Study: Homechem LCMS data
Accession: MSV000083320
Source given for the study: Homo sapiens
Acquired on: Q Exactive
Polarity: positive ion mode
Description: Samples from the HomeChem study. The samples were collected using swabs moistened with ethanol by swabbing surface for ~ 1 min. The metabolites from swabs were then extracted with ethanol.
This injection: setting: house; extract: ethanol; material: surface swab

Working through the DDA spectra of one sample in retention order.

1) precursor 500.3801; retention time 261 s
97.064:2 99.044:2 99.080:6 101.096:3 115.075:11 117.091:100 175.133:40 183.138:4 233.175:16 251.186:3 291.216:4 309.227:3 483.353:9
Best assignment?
Fragment formulas: 483.353 C24H51O9+, 233.175 C12H25O4+, 175.133 C9H19O3+, 117.091 C6H13O2+, 115.075 C6H11O2+, 99.080 C6H11O+. Ion formula C24H54NO9+; adduct and structure open. Class: Organooxygen compounds. Confidence 1.00.

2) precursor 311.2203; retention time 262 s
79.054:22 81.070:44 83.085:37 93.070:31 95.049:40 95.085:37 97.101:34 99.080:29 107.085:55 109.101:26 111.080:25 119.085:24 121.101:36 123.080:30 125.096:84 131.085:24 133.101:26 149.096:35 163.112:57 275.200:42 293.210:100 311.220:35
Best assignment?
Ion formula C18H31O4+; adduct and structure open. Confidence 1.00.

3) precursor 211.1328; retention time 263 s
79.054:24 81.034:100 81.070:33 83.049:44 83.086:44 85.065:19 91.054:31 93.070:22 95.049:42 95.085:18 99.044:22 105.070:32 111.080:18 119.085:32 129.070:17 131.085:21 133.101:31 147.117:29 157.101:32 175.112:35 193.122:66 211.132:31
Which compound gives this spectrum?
Fragment formulas: 193.122 C12H17O2+, 175.112 C12H15O+, 95.049 C6H7O+, 83.086 C6H11+, 83.049 C5H7O+, 81.034 C5H5O+. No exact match. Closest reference: Brassylic acid, O=C(O)CCCCCCCCCCCC(=O)O ([M+H-H2O]+ 227.1642), shifted by -16.0313 (-CH4). That gives C12H19O3+. Treat the relationship as a lead only.

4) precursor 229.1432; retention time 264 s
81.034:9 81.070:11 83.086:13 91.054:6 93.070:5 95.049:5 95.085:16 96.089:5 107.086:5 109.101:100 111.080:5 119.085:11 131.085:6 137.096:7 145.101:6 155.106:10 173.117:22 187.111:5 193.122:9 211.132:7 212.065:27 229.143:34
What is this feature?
Fragments: 173.117 C9H17O3+, 109.101 C8H13+. Ion C12H21O4+, likely [M+H]+ of C12H20O4; structure open. Confidence 0.82.

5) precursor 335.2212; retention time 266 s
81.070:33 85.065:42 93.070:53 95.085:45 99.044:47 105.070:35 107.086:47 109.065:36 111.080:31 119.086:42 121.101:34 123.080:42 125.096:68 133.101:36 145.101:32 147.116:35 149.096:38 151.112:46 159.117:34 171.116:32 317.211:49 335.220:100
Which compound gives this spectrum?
Fragment formulas: 317.211 C20H29O3+, 125.096 C8H13O+, 93.070 C7H9+. Ion formula C20H31O4+; adduct and structure open. Confidence 1.00.

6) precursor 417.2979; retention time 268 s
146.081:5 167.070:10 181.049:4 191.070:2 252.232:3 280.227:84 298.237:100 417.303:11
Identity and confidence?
Not annotated.

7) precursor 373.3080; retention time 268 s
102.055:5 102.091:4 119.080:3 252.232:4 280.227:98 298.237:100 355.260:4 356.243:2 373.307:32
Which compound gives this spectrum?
Unassigned.

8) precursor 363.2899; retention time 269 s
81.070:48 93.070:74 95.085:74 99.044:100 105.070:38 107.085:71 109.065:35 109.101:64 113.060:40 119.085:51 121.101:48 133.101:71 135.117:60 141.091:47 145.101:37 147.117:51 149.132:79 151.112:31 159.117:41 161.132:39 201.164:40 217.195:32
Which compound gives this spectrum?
Main product ions: 149.132 C11H17+, 95.085 C7H11+, 93.070 C7H9+. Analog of Androstane-3,17-diol (CC12CCC3C(CCC4CC(O)CCC43C)C1CCC2O); mass difference +70.0419, +C4H6O. So [M+H]+ of C23H38O3. The scaffold is a hypothesis.

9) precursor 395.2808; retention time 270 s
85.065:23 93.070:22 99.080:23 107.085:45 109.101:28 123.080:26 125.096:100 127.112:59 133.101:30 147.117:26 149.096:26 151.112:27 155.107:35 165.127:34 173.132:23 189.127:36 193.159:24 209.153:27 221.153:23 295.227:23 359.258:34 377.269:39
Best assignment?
Fragments: 127.112 C8H15O+, 125.096 C8H13O+, 107.085 C8H11+. Ion formula C23H39O5+; adduct and structure open. Confidence 0.98.

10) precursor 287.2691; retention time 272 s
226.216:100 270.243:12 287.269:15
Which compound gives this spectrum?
Fragments: 270.243 C16H32NO2+, 226.216 C14H28NO+. Ion C16H35N2O2+, likely [M+H]+ of C16H34N2O2; structure open. Confidence 0.99.
Possible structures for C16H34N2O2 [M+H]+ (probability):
N-[2-(2-hydroxyethylamino)ethyl]dodecanamide, CCCCCCCCCCCC(=O)NCCNCCO (0.23)
something else (0.77)

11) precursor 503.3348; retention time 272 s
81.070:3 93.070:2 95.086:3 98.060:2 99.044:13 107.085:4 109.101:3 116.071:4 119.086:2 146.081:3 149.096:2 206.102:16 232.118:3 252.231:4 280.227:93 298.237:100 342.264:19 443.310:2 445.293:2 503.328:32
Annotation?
No confident match or formula.

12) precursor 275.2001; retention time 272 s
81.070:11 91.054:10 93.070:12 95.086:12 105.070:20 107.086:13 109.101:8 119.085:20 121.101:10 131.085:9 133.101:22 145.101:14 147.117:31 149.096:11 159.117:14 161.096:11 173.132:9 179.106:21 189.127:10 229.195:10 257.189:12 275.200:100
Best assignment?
Fragments: 179.106 C11H15O2+, 159.117 C12H15+, 147.117 C11H15+, 133.101 C10H13+, 119.085 C9H11+, 105.070 C8H9+. Ion formula C18H27O2+; adduct and structure open. Class: Fatty Acyls. Confidence 1.00.
